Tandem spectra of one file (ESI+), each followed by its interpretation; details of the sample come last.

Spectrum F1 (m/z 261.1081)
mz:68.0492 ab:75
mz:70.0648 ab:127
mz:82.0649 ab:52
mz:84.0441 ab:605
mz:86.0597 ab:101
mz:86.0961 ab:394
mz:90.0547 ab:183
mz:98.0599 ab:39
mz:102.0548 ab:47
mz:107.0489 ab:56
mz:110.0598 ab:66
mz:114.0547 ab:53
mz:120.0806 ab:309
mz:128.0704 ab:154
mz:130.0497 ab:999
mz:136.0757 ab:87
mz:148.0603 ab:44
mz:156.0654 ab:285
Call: Ion C10H17N2O6+, likely [M+H]+ of C10H16N2O6; structure open. Class: Carboxylic acids and derivatives. Confidence 1.00. Retention 1.3 min.
Ranked candidates for C10H16N2O6 [M+H]+: CC(=O)NC(CCC(=O)NC(C)C(=O)O)C(=O)O (in silico): 18%; other: 82%
Peaks: m/z 156.0654 C7H10NO3+; m/z 148.0603 C5H10NO4+; m/z 136.0757 C8H10NO+; m/z 130.0497 C5H8NO3+; m/z 128.0704 C6H10NO2+; m/z 120.0806 C8H10N+; m/z 114.0547 C5H8NO2+; m/z 110.0598 C6H8NO+; m/z 107.0489 C7H7O+; m/z 102.0548 C4H8NO2+; m/z 90.0547 C3H8NO2+; m/z 86.0961 C5H12N+; m/z 86.0597 C4H8NO+; m/z 84.0441 C4H6NO+; m/z 82.0649 C5H8N+; m/z 70.0648 C4H8N+; m/z 68.0492 C4H6N+

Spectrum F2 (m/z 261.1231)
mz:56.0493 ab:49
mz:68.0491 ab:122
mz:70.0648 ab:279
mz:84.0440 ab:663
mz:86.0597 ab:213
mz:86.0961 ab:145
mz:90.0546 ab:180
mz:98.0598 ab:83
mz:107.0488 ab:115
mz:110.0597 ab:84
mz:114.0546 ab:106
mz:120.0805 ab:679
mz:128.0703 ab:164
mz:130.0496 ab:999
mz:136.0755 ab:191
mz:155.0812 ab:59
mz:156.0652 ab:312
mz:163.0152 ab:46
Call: Ion formula probably C14H17N2O3+. Confidence 0.52. Retention 1.3 min.
Peaks: m/z 156.0652 C7H10NO3+; m/z 155.0812 C7H11N2O2+; m/z 136.0755 C8H10NO+; m/z 130.0496 C5H8NO3+; m/z 128.0703 C6H10NO2+; m/z 120.0805 C8H10N+; m/z 114.0546 C5H8NO2+; m/z 110.0597 C6H8NO+; m/z 107.0488 C7H7O+; m/z 98.0598 C5H8NO+; m/z 90.0546 C3H8NO2+; m/z 86.0961 C5H12N+; m/z 86.0597 C4H8NO+; m/z 84.0440 C4H6NO+; m/z 70.0648 C4H8N+; m/z 68.0491 C4H6N+; m/z 56.0493 C3H6N+

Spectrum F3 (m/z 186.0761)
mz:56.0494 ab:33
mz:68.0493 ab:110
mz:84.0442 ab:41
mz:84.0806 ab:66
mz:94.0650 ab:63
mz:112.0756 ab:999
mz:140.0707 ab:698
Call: Composition C8H12NO4+; not identified further. Confidence 1.00. Retention 1.4 min.
Peaks: m/z 140.0707 C7H10NO2+ (loss of CH2O2); m/z 112.0756 C6H10NO+ (loss of C2H2O3); m/z 94.0650 C6H8N+ (loss of C2H4O4); m/z 84.0806 C5H10N+; m/z 84.0442 C4H6NO+; m/z 68.0493 C4H6N+

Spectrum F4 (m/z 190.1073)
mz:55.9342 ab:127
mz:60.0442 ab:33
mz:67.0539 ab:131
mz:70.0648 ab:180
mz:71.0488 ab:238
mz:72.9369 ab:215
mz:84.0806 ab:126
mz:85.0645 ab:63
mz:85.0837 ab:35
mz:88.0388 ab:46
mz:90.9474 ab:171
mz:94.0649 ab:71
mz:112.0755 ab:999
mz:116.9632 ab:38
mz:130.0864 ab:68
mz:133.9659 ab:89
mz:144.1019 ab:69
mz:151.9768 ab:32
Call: Composition C8H16NO4+; not identified further. Confidence 1.00. Retention 1.4 min.
Peaks: m/z 144.1019 C7H14NO2+ (loss of CH2O2); m/z 130.0864 C6H12NO2+ (loss of C2H4O2); m/z 112.0755 C6H10NO+ (loss of C2H6O3); m/z 94.0649 C6H8N+ (loss of C2H8O4); m/z 88.0388 C3H6NO2+; m/z 85.0645 C5H9O+; m/z 84.0806 C5H10N+; m/z 71.0488 C4H7O+; m/z 70.0648 C4H8N+; m/z 67.0539 C5H7+

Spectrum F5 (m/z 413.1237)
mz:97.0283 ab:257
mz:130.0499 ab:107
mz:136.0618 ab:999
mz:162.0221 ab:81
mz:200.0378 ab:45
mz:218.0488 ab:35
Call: Ion C15H21N6O6S+, likely [M+H]+ of C15H20N6O6S; structure open. Class: 5'-deoxyribonucleosides. Confidence 0.99. Retention 1.4 min.
Ranked candidates for C15H20N6O6S [M+H]+: CC(=O)NC(CSCC1OC(n2cnc3c(N)ncnc32)C(O)C1O)C(=O)O (in silico): 22%; other: 78%
Peaks: m/z 200.0378 C8H10NO3S+; m/z 162.0221 C5H8NO3S+; m/z 136.0618 C5H6N5+; m/z 130.0499 C5H8NO3+; m/z 97.0283 C5H5O2+

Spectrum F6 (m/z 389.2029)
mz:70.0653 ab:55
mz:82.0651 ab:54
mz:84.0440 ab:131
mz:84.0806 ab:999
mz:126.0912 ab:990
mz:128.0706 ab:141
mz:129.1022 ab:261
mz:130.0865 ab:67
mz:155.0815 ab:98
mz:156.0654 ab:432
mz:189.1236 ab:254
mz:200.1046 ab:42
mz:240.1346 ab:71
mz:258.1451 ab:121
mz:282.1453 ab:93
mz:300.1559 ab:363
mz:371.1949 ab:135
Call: Ion C16H29N4O7+, likely [M+H]+ of C16H28N4O7; structure open. Class: Carboxylic acids and derivatives. Confidence 1.00. Retention 1.4 min.
Peaks: m/z 258.1451 C11H20N3O4+; m/z 240.1346 C11H18N3O3+; m/z 189.1236 C8H17N2O3+; m/z 156.0654 C7H10NO3+; m/z 155.0815 C7H11N2O2+; m/z 130.0865 C6H12NO2+; m/z 129.1022 C6H13N2O+; m/z 128.0706 C6H10NO2+; m/z 126.0912 C7H12NO+; m/z 84.0806 C5H10N+; m/z 84.0440 C4H6NO+; m/z 82.0651 C5H8N+; m/z 70.0653 C4H8N+

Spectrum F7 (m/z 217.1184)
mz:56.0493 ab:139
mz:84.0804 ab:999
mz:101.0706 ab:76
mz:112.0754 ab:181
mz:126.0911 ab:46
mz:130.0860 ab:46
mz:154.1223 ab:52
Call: Ion C9H17N2O4+, likely [M+H]+ of C9H16N2O4; structure open. Confidence 0.96. Retention 1.5 min.
Ranked candidates for C9H16N2O4 [M+H]+: 2,5-Bis(acetylamino)pentanoic acid, CC(=O)NCCCC(NC(C)=O)C(=O)O: 8%; CCC(=O)NCCC(NC(C)=O)C(=O)O (in silico): 3%; other: 89%
Peaks: m/z 130.0860 C6H12NO2+ (loss of C3H5NO2); m/z 126.0911 C7H12NO+ (loss of C2H5NO3); m/z 112.0754 C6H10NO+; m/z 101.0706 C4H9N2O+; m/z 84.0804 C5H10N+; m/z 56.0493 C3H6N+

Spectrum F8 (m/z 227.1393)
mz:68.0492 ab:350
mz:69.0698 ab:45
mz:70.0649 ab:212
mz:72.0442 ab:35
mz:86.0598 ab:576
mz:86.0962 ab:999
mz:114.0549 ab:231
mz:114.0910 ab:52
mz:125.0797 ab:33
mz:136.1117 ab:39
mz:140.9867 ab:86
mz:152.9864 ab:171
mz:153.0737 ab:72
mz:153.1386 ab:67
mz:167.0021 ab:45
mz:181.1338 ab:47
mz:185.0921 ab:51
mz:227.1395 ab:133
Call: Level 3: C11H18N2O3 | [M+H]+ | cyclo(L-Leu-L-4-Hyp) or isomer | CC(C)CC1NC(=O)C2CC(O)CN2C1=O. Retention 1.5 min.
Peaks: m/z 227.1395 C11H19N2O3+ precursor; m/z 181.1338 C10H17N2O+ (loss of CH2O2); m/z 153.1386 C9H17N2+ (loss of C2H2O3); m/z 136.1117 C9H14N+ (loss of C2H5NO3); m/z 114.0910 C6H12NO+; m/z 114.0549 C5H8NO2+; m/z 86.0962 C5H12N+; m/z 86.0598 C4H8NO+; m/z 72.0442 C3H6NO+; m/z 70.0649 C4H8N+; m/z 69.0698 C5H9+; m/z 68.0492 C4H6N+

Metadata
Species: Amycolatopsis japonicum
Mass spectrometer: Orbitrap ID-X
Preparation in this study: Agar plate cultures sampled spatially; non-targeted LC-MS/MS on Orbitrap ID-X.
Sample: setting: agar plate
Data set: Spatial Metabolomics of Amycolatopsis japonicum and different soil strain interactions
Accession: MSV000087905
